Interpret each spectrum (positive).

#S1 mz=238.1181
70.0654	33	C4H8N+
89.0597	3
98.0600	10	C5H8NO+
113.0709	3
120.0807	13	C8H10N+
121.0841	2
125.0709	13	C6H9N2O+
167.1179	21	C9H15N2O+ (C2HNO2 lost)
192.0888	4
192.1033	3
195.1127	100	C10H15N2O2+ (HNCO lost)
196.1163	4
198.0434	2
214.0922	4
216.0544	8
ID: The ion is C11H16N3O3+. (p = 0.91). Retention 29 s.

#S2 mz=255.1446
70.0654	14	C4H8N+
98.0600	3
125.0709	4
167.1179	9	C9H15N2O+ (C2H4N2O2 lost)
194.1289	3
195.1127	100	C10H15N2O2+ (CH4N2O lost)
196.1163	6
238.1185	72	C11H16N3O3+ (NH3 lost)
239.1219	4
255.1442	3	precursor
ID: C11H19N4O3+; most likely C11H18N4O3 as [M+H]+. No structure assigned. (p = 0.81). Retention 30 s.
Possible structures for C11H18N4O3 [M+H]+ (probability): NC(=O)NCCCC1NC(=O)C2CCCN2C1=O (in silico): 0.20 | none of these: 0.80

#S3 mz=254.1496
70.0654	6	C4H8N+
89.0597	2
98.0600	2
103.0389	4
125.0709	3	C6H9N2O+
167.1179	7
194.1288	9	C10H16N3O+ (C2H4O2 lost)
195.1127	100	C10H15N2O2+ (C2H5NO lost)
196.1162	5
212.1393	9	C10H18N3O2+ (C2H2O lost)
232.0266	3
238.1185	17	C11H16N3O3+ (CH4 lost)
254.1497	27	precursor
ID: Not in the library, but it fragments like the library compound (CN(CCc1c[nH]cn1)C(CCC(=O)O)C(=O)O) offset by -1.9793 = +CH2 -O. 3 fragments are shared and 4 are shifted. That gives C12H19N3O3 ([M+H]+). The link is tentative. Retention 33 s.

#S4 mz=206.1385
56.9652	5
58.0656	14	C3H8N+
59.0495	3
69.0702	6	C5H9+
70.0654	5	C4H8N+
71.0495	4
72.0810	32	C4H10N+
74.0239	12	C2H4NO2+
75.0265	4
76.0759	100	C3H10NO+
81.0336	3
84.0445	4	C4H6NO+
84.0809	3
85.0648	5	C5H9O+
86.0602	3
86.0965	13	C5H12N+
95.0491	6	C6H7O+
100.0757	85	C5H10NO+
101.0597	3
101.0790	7
102.0549	23	C4H8NO2+
103.0753	6	C5H11O2+
105.0033	4
120.0808	45	C8H10N+ (CH10O4 lost)
135.0916	33
136.0759	4
137.0457	11
142.0865	4	C7H12NO2+ (C2H8O2 lost)
160.0970	7	C7H14NO3+ (C2H6O lost)
166.0863	10
170.1176	16	C9H16NO2+ (2 H2O lost)
178.0500	10
188.0714	5
188.1279	31	C9H18NO3+ (H2O lost)
201.0063	3
206.1384	43	precursor
ID: C9H20NO4+; most likely C9H19NO4 as [M+H]+. No structure assigned. (p = 0.96). Retention 33 s.
Possible structures for C9H19NO4 [M+H]+ (probability): Dexpanthenol, CC(C)(CO)C(O)C(=O)NCCCO: 0.20 | CC(C)(CO)C(O)C(=O)OCCCN (in silico): 0.03 | none of these: 0.77

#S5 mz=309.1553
60.0560	6
70.0654	33	C4H8N+
72.0810	8	C4H10N+
81.0336	4
84.0809	13
85.0284	5
86.0966	3
100.0758	4
107.0491	18	C7H7O+
112.0870	13	C5H10N3+
113.0710	7	C5H9N2O+
115.0866	20	C5H11N2O+
116.0706	20	C5H10NO2+
120.0808	5	C8H10N+
128.0706	3
130.0861	5
130.0973	4	C5H12N3O+
136.0616	6
136.0760	5	C8H10NO+
152.0705	7	C8H10NO2+
154.0867	3
158.0925	33	C6H12N3O2+
170.0638	3
175.1190	20	C6H15N4O2+
188.0732	6
195.1127	9
206.1173	3	C12H16NO2+
223.1444	7
225.1229	3
249.1231	15	C13H17N2O3+ (CH4N2O lost)
250.1071	26	C13H16NO4+ (CH5N3 lost)
250.1546	4
251.1386	33	C13H19N2O3+ (CH2N2O lost)
264.1232	3
292.1292	18	C14H18N3O4+ (NH3 lost)
309.1543	100	precursor
ID: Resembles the [M+H]+ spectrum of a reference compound (NC(=NCCCC(N)C(=O)O)NC(=O)Cc1ccccc1, m/z 293.1608); the precursor differs by +O. (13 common, 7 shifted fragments) Ion C14H21N4O4+, neutral C14H20N4O4. Treat the relationship as a lead only. Retention 34 s.

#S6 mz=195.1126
55.0547	4	C4H7+
56.9652	3
70.0654	3	C4H8N+
80.0496	1
81.0700	2
82.0652	2
83.0492	2
84.0809	2	C5H10N+
84.9597	2
86.0965	2	C5H12N+
89.0597	56
90.0630	1
95.0603	9	C5H7N2+
98.0600	3	C5H8NO+ (C5H7NO lost)
101.0597	5	C5H9O2+ (C5H6N2 lost)
107.0703	3
121.0760	2
133.0758	13
133.0858	11
136.0393	2
136.0756	6	C8H10NO+ (C2H5NO lost)
137.0601	2	C8H9O2+ (C2H6N2 lost)
149.0122	2
149.1069	1
150.0913	2
150.1279	2
151.0966	2
154.0495	1
154.0860	1
167.1178	1
168.1019	1
177.1017	8	C10H13N2O+ (H2O lost)
177.1381	2
178.0855	1
179.0700	6
195.1125	100	precursor
ID: The ion is C10H15N2O2+. (p = 0.99). Retention 40 s.

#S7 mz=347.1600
60.0448	18	C2H6NO+
70.0654	100	C4H8N+
72.0810	27	C4H10N+
74.0602	12	C3H8NO+
84.0444	11	C4H6NO+
84.0809	26	C5H10N+
86.0965	46	C5H12N+
105.0648	12
118.0860	10	C5H12NO2+
119.0849	13	C9H11+
126.0550	8	C6H8NO2+
129.1021	14	C6H13N2O+
130.0865	9	C6H12NO2+
131.0857	19	C10H11+
132.1019	15	C6H14NO2+
143.0822	9	C6H11N2O2+
145.1006	10	C11H13+
148.0425	19
162.0911	18	C10H12NO+
171.0767	15	C7H11N2O3+
173.0950	10
188.1034	13
189.0875	8	C7H13N2O4+
191.1065	56	C12H15O2+
201.0429	24	C11H7NO3+•
203.0702	9	C12H11O3+
215.0707	25	C13H11O3+
216.0980	19
219.0538	16
231.1139	10	C13H15N2O2+
243.0661	17	C14H11O4+
260.0917	29	C14H14NO4+ (C4H9NO lost)
281.1493	17	C14H21N2O4+ (C4H2O lost)
301.0946	18	C16H15NO5+•
325.0623	9
347.1608	33	precursor
ID: Ion C18H23N2O5+; neutral C18H22N2O5, RDBE 9; structure open. Retention 41 s.

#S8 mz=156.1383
55.0547	6	C4H7+
56.9652	39
57.0703	8	C4H9+ (C5H9NO lost)
69.0702	4	C5H9+ (C4H9NO lost)
70.0654	100	C4H8N+ (C5H10O lost)
72.0810	33	C4H10N+ (C5H8O lost)
72.9373	5
81.0700	11	C6H9+ (C3H9NO lost)
83.0129	10
84.0808	10	C5H10N+ (C4H8O lost)
84.9598	12
85.0650	9	C5H9O+ (C4H9N lost)
85.0761	33
86.0601	5	C4H8NO+ (C5H10 lost)
86.0964	9	C5H12N+ (C4H6O lost)
93.0698	5	C7H9+ (C2H9NO lost)
97.0648	18	C6H9O+ (C3H9N lost)
98.0600	10	C5H8NO+ (C4H10 lost)
100.0756	58	C5H10NO+ (C4H8 lost)
110.0603	5
110.0712	21
110.0964	6	C7H12N+ (C2H6O lost)
111.0805	6	C7H11O+ (C2H7N lost)
112.0756	16	C6H10NO+ (C3H8 lost)
113.9636	7
114.0550	8
114.0913	9	C6H12NO+ (C3H6 lost)
128.0704	5
128.1070	11	C7H14NO+ (C2H4 lost)
132.9580	7
133.0268	4
138.0551	4
138.0912	14
139.0752	7
150.9688	8
156.1382	52	precursor
ID: The ion is C9H18NO+. (p = 0.98). Retention 42 s.

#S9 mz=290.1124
60.0448	11	C2H6NO+
84.0445	10	C4H6NO+
84.0808	11	C5H10N+
86.0965	25
99.0552	11	C4H7N2O+
100.0756	8	C5H10NO+
111.0552	15	C5H7N2O+
127.0500	15	C5H7N2O2+
129.0657	13	C5H9N2O2+
130.0651	42	C9H8N+
130.0860	10	C6H12NO2+
131.0815	29	C5H11N2O2+
132.1018	12
133.0171	9
134.0600	30	C8H8NO+
139.0501	31	C6H7N2O2+
144.1019	8
145.0607	26	C5H9N2O3+
146.0599	27	C9H8NO+
157.0608	20	C6H9N2O3+
157.0760	19	C10H9N2+
158.0601	10	C10H8NO+
158.1177	7
159.0765	16	C6H11N2O3+
175.0866	16	C10H11N2O+
177.0434	14
221.0697	8
237.1600	7
242.0922	29	C13H12N3O2+ (CH4O2 lost)
244.1081	18	C13H14N3O2+ (CH2O2 lost)
254.0919	13	C14H12N3O2+ (2 H2O lost)
261.0542	13
262.0575	7
272.1026	100	C14H14N3O3+ (H2O lost)
273.1047	7
290.1131	18	precursor
ID: C14H16N3O4+; most likely C14H15N3O4 as [M+H]+. No structure assigned. Likely class: Indoles and derivatives. (p = 0.95). Retention 46 s.
Possible structures for C14H15N3O4 [M+H]+ (probability): O=C1NC(CO)C(=O)N2C1CC1(O)c3ccccc3NC21: 0.38 | none of these: 0.62

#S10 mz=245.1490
56.9652	7
58.0656	4	C3H8N+
60.0448	4	C2H6NO+
69.0701	7	C5H9+
70.0654	8	C4H8N+
72.0446	12	C3H6NO+
72.0810	19	C4H10N+
81.0700	18	C6H9+
84.0809	13	C5H10N+
86.0965	54	C5H12N+
100.0392	9	C4H6NO2+
100.0757	9	C5H10NO+
105.0700	5	C8H9+
112.0757	7	C6H10NO+
112.1120	7	C7H14N+
113.9635	4
114.0914	8	C6H12NO+
126.0913	16	C7H12NO+
128.1069	100	C7H14NO+
129.1385	6	C7H17N2+
145.1335	18	C7H17N2O+
168.1019	15	C9H14NO2+ (C2H7NO2 lost)
182.0634	5
185.1284	53	C9H17N2O2+ (C2H4O2 lost)
186.1125	7	C9H16NO3+ (C2H5NO lost)
188.0716	4
189.1234	4	C8H17N2O3+ (C3H4O lost)
194.9998	8
199.1080	4	C9H15N2O3+ (C2H6O lost)
199.1432	4
227.0002	7
227.1391	72	C11H19N2O3+ (H2O lost)
228.0694	7
229.1543	8
239.0262	6
245.1502	6	precursor
ID: C11H21N2O4+; most likely C11H20N2O4 as [M+H]+. No structure assigned. Likely class: Fatty Acyls. (p = 0.95). Retention 50 s.
Possible structures for C11H20N2O4 [M+H]+ (probability): CC(=O)NCCCCCNC(=O)CCC(=O)O (in silico): 0.22 | none of these: 0.78

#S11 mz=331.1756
70.0654	12	C4H8N+
72.0810	30	C4H10N+
82.0653	5	C5H8N+
84.0809	47	C5H10N+
86.0965	32	C5H12N+
89.0598	7
116.0706	17	C5H10NO2+
125.0343	5	C5H5N2O2+
127.0868	8	C6H11N2O+
129.1022	81	C6H13N2O+
130.0651	14	C9H8N+
132.1018	11	C6H14NO2+
139.0865	8	C7H11N2O+
141.1020	7	C7H13N2O+
152.0706	5	C8H10NO2+
153.1023	5	C8H13N2O+
155.0813	7	C7H11N2O2+
157.0760	66	C10H9N2+
159.0913	8	C10H11N2+
167.0811	10	C8H11N2O2+
169.0970	13	C8H13N2O2+
175.0866	17	C10H11N2O+
181.0970	14	C9H13N2O2+
185.0709	15	C11H9N2O+
185.1654	6
186.1237	26	C8H16N3O2+
187.0861	5	C11H11N2O+
187.1070	17	C8H15N2O3+
202.0971	8	C11H12N3O+
268.1439	7	C16H18N3O+ (CH5NO2 lost)
296.1389	19	C17H18N3O2+ (H2O + NH3 lost)
303.1127	9
309.0677	7
313.1646	100	C17H21N4O2+ (H2O lost)
314.1446	26
331.1754	34	precursor
ID: C17H23N4O3+; most likely C17H22N4O3 as [M+H]+. No structure assigned. (p = 0.77). Retention 51 s.
Possible structures for C17H22N4O3 [M+H]+ (probability): NCCCCC1NC(=O)C2CC3(O)c4ccccc4NC3N2C1=O (in silico): 0.12 | none of these: 0.88

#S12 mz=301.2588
62.0605	4
70.0654	13	C4H8N+
72.0810	16	C4H10N+
84.0809	18	C5H10N+
85.0285	5	C4H5O2+
86.0602	3
86.0965	27	C5H12N+
87.0441	3
89.0598	29
90.0631	3
100.0757	94	C5H10NO+
102.0913	13	C5H12NO+
112.1121	6	C7H14N+
114.0914	100	C6H12NO+
116.0707	4
123.1169	3
128.1071	7	C7H14NO+
129.1022	27	C6H13N2O+
130.0864	10	C6H12NO2+
133.0859	14
142.0863	3
147.1127	10	C6H15N2O2+
158.1180	4	C8H16NO2+
171.1492	81	C9H19N2O+
172.1524	4
177.1120	3
185.1304	4
185.1648	86	C10H21N2O+
186.1688	4
187.1081	5
203.1395	3
213.1600	4
239.1489	4
283.1727	5
283.2483	6	C15H31N4O+ (H2O lost)
301.2596	49	precursor
ID: C15H33N4O2+; most likely C15H32N4O2 as [M+H]+. No structure assigned. (p = 0.92). Retention 54 s.

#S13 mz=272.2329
70.0655	2
72.0811	7	C4H10N+
84.9598	2
86.0601	3
86.0965	2
87.0441	2
100.0757	27	C5H10NO+
103.0390	2
114.0914	63	C6H12NO+
115.0950	2
128.1070	71	C7H14NO+
129.1105	2
130.1226	2
142.1227	14	C8H16NO+
156.1384	4	C9H18NO+
192.9100	1
254.2223	2
255.2065	4	C14H27N2O2+ (NH3 lost)
272.2330	100	precursor
ID: The ion is C14H30N3O2+. (p = 0.98). Retention 55 s.

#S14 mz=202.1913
55.9349	12
56.9653	15
58.0656	16	C3H8N+
69.0338	14	C4H5O+
69.0702	16	C5H9+
70.0654	7	C4H8N+
72.0811	64	C4H10N+
84.0809	45	C5H10N+
84.9598	24
85.0284	7
86.0601	8	C4H8NO+
86.0965	100	C5H12N+
112.1121	16	C7H14N+ (C3H10N2O lost)
114.0914	58	C6H12NO+ (C4H12N2 lost)
123.0793	11
125.0961	8
127.0390	8
128.1070	65	C7H14NO+ (C3H10N2 lost)
129.1023	8	C6H13N2O+ (C4H11N lost)
129.1108	6
131.1178	9	C6H15N2O+ (C4H9N lost)
132.1019	38
143.0315	9
145.1336	25	C7H17N2O+ (C3H7N lost)
156.1383	6	C9H18NO+ (CH6N2 lost)
156.1750	10
157.1334	10	C8H17N2O+ (C2H7N lost)
174.0438	14
179.0001	11
179.9868	11
184.0059	8
184.1332	54
185.1648	70	C10H21N2O+ (NH3 lost)
192.0543	8
193.9655	7
202.1921	91	precursor
ID: C10H24N3O+; most likely C10H23N3O as [M+H]+. No structure assigned. (p = 0.93). Retention 59 s.
Possible structures for C10H23N3O [M+H]+ (probability): N-[4-(4-aminobutylamino)butyl]acetamide, CC(=O)NCCCCNCCCCN: 0.11 | N-[3-(4-aminobutylamino)propyl]propanamide, CCC(=O)NCCCNCCCCN (in silico): 0.03 | none of these: 0.86

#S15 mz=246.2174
56.9652	4
60.0813	5	C3H10N+
70.0654	4
72.0447	2
72.0810	8	C4H10N+
84.0809	5	C5H10N+
84.9596	3
86.0601	2
86.0965	43	C5H12N+
100.0757	5	C5H10NO+
107.0491	3
112.1121	3
114.0915	3
128.1070	37	C7H14NO+
129.1383	3
131.1178	3
142.1227	16	C8H16NO+
145.1336	59	C7H17N2O+
146.0601	5
146.1372	3
159.1493	16	C8H19N2O+ (C4H9NO lost)
183.1489	5	C10H19N2O+ (C2H9NO lost)
188.0707	13
201.0073	4
201.0430	2
201.1597	100	C10H21N2O2+ (C2H7N lost)
202.1629	6
219.0174	4
227.1760	4
228.1231	2
229.1543	2
ID: The ion is C12H28N3O2+. Likely class: Carboxylic acids and derivatives. (p = 1.00). Retention 66 s.

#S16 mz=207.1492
56.9653	4
70.0654	12	C4H8N+
72.0811	56	C4H10N+
84.0809	3
84.9598	8
86.0966	2
91.0542	16	C7H7+
107.0492	2
112.0757	4	C6H10NO+ (C6H9N lost)
120.0808	16	C8H10N+ (C4H9NO lost)
134.0965	3
135.0917	16	C8H11N2+ (C4H8O lost)
136.0759	3
136.0953	2
147.0642	6
148.0758	3
148.1122	5	C10H14N+ (C2H5NO lost)
156.0619	3
162.0548	5
174.9852	2
178.0492	2
184.9694	9
189.0744	8
190.1227	100	C12H16NO+ (NH3 lost)
191.1263	6
207.1495	26	precursor
ID: C12H19N2O+; most likely C12H18N2O as [M+H]+. No structure assigned. Likely class: Benzene and substituted derivatives. (p = 0.95). Retention 69 s.
Possible structures for C12H18N2O [M+H]+ (probability): N-(4-aminobutyl)-2-phenylacetamide, NCCCCNC(=O)Cc1ccccc1 (in silico): 0.22 | none of these: 0.78

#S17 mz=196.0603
56.9653	7
69.0701	3
70.0654	6
72.0811	3
82.0652	3
84.0809	5
84.9598	10
86.0966	5
89.0598	53
90.0631	3
94.0652	5	C6H8N+
95.0492	4
98.0601	3
107.0491	4
110.0601	23	C6H8NO+ (C3H2O3 lost)
111.0440	5	C6H7O2+ (C3H3NO2 lost)
112.0758	6	C6H10NO+ (C3O3 lost)
126.0549	3
133.0860	11
134.0973	3
136.0394	100	C7H6NO2+ (C2H4O2 lost)
136.0755	9
137.0431	4
150.0916	12
150.1279	8
154.0500	94	C7H8NO3+ (C2H2O lost)
154.0843	2
155.0539	3
168.1019	9
178.0501	15	C9H8NO3+ (H2O lost)
178.0860	5
178.1227	6
179.1173	4
185.0477	3
194.0523	3
196.0608	9	precursor
ID: C9H10NO4+; most likely C9H9NO4 as [M+H]+. No structure assigned. Likely class: Benzene and substituted derivatives. (p = 0.98). Retention 72 s.
Possible structures for C9H9NO4 [M+H]+ (probability): 3-Acetamido-4-hydroxybenzoic acid, CC(=O)Nc1cc(C(=O)O)ccc1O: 0.13 | none of these: 0.87

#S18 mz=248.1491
56.9653	2
82.0652	7	C5H8N+
84.9598	3
85.0649	3
100.0757	100	C5H10NO+
101.0597	14	C5H9O2+
101.0787	2
103.0753	3
107.0491	4	C7H7O+
118.0862	20	C5H12NO2+
144.0657	2
144.0808	8	C10H10N+
146.0600	2
158.0965	13	C11H12N+ (H10O5 lost)
168.0807	5
172.0758	9
188.0708	6
196.0757	2
212.1280	8	C11H18NO3+ (2 H2O lost)
214.0863	10
230.1386	10	C11H20NO4+ (H2O lost)
231.1130	5
232.0969	18
248.1494	23	precursor
ID: C11H22NO5+; most likely C11H21NO5 as [M+H]+. No structure assigned. (p = 0.94). Retention 73 s.
Possible structures for C11H21NO5 [M+H]+ (probability): 5-[(2,4-dihydroxy-3,3-dimethylbutanoyl)amino]pentanoic acid, CC(C)(CO)C(O)C(=O)NCCCCC(=O)O (in silico): 0.21 | none of these: 0.79

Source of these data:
Sample origin: Homo sapiens
Acquired on: Q Exactive
Study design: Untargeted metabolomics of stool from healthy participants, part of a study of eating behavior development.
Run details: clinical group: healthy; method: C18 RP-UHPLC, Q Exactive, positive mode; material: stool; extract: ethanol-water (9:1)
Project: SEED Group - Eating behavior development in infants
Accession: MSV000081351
